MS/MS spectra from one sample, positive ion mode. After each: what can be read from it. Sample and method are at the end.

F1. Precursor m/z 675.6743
LARGE (>40%) | 338.341 [C22H44NO+]
MEDIUM (10-40%) | 321.314 [C22H41O+], 339.345, 303.304 [C22H39+]
SMALL (<10%) | 135.115, 322.318, 149.133, 114.092 [C6H12NO+], 111.116 [C8H15+], 142.122 [C8H16NO+], 121.101 [C9H13+], 212.200 [C13H26NO+], 184.170, 240.232 [C15H30NO+], 254.247 [C16H32NO+], 128.105 [C7H14NO+], 153.127 [C10H17O+], 163.149, 156.140, 198.185 [C12H24NO+], 184.071, 139.111, 304.306, 111.080, 282.278, 268.263, 340.348, 97.102, 95.086, 100.076, 170.155, 177.163, 181.158, 226.218, 125.097, 109.103
What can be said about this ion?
Ion formula C44H87N2O2+; adduct and structure open. Estimated probability 0.99. RT = 13.9 min

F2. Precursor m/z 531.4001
LARGE (>40%) | 165.091 [C10H13O2+], 265.107 [C14H17O5+]
MEDIUM (10-40%) | 149.095 [C10H13O+], 166.094, 430.379 [C29H50O2+•]
SMALL (<10%) | 266.111, 164.082, 219.094, 150.100, 147.080 [C10H11O+], 183.050, 431.393, 98.108, 189.125, 129.046, 472.236
What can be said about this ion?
Tentative: vitamin e succinate (C33H54O5, [M+H]+), Cc1c(C)c2c(c(C)c1OC(=O)CCC(=O)O)CCC(C)(CCCC(C)CCCC(C)CCCC(C)C)O2, or a close isomer. Branching and double-bond position are not determined by this spectrum. RT = 15.6 min

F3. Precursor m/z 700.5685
LARGE (>40%) | 264.268 [C18H34N+]
MEDIUM (10-40%) | 265.271, 401.267, 282.278 [C18H36NO+], 697.502
SMALL (<10%) | 252.268 [C17H34N+], 402.270, 698.504, 521.512, 520.503, 283.287, 490.501, 417.264, 682.561, 503.495
What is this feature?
Lipid: HexCer 18:1;O2/16:0 (C40H77NO8, [M+H]+). RT = 14.5 min

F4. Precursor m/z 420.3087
LARGE (>40%) | 136.039 [C7H6NO2+], 420.310 [C25H42NO4+ (precursor)]
MEDIUM (10-40%) | 402.299 [C25H40NO3+ (loss of H2O)], 108.044 [C6H6NO+], 154.049 [C7H8NO3+]
SMALL (<10%) | 110.060 [C6H8NO+], 137.042, 403.301, 138.054 [C7H8NO2+], 376.322, 164.034, 220.096, 95.085, 248.128, 109.101, 234.113, 267.268, 206.081
Best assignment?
Ion formula C25H42NO4+; adduct and structure open. Class: Benzene and substituted derivatives. Estimated probability 1.00. RT = 12.7 min

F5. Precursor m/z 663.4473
LARGE (>40%) | 495.264 [C30H40O4P+], 551.328 [C34H48O4P+], 439.204
MEDIUM (10-40%) | 496.268, 607.390 [C38H56O4P+ (loss of C4H8)], 552.333, 383.138 [C22H24O4P+]
SMALL (<10%) | 440.208, 663.453 [C42H64O4P+ (precursor)], 608.398, 497.272, 553.332, 307.110, 384.137, 363.172, 441.212
Which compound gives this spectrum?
Putatively Tris(2,4-di-tert-butylphenyl)phosphate (C42H63O4P, [M+H]+): CC(C)(C)c1ccc(OP(=O)(Oc2ccc(C(C)(C)C)cc2C(C)(C)C)Oc2ccc(C(C)(C)C)cc2C(C)(C)C)c(C(C)(C)C)c1. RT = 15.2 min

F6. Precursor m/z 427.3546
LARGE (>40%) | 165.091 [C10H13O2+]
MEDIUM (10-40%) | 191.106 [C12H15O2+], 205.122 [C13H17O2+], 177.091 [C11H13O2+], 149.096 [C10H13O+], 166.094
SMALL (<10%) | 203.106 [C13H15O2+], 163.112 [C11H15O+], 175.111 [C12H15O+], 137.097, 219.137 [C14H19O2+], 189.090 [C12H13O2+], 187.112 [C13H15O+], 189.126, 231.138, 203.143, 135.080, 201.126, 107.086, 177.127, 190.096, 206.125, 109.101, 121.099, 233.152, 173.097, 427.355 [C29H47O2+ (precursor)], 217.122, 135.115, 179.111, 192.111
What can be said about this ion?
Ion formula C29H47O2+; adduct and structure open. Estimated probability 0.94. RT = 11.7 min.
Candidates for C29H46O2 [M+H]+, with the chance of each: CC(C)=CCCC(C)=CCCC(C)CCCC1(C)CCc2c(C)c(O)c(C)c(C)c2O1 0.46; other 0.54

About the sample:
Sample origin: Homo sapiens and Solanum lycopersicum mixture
MS platform: maXis
Run details: serum percent: 0; material: mixture of human serum (NIST SRM 1950), human fecal extracts and tomato seedling extract; extract: 70/30 methanol/water, SPE Oasis HLB
Study: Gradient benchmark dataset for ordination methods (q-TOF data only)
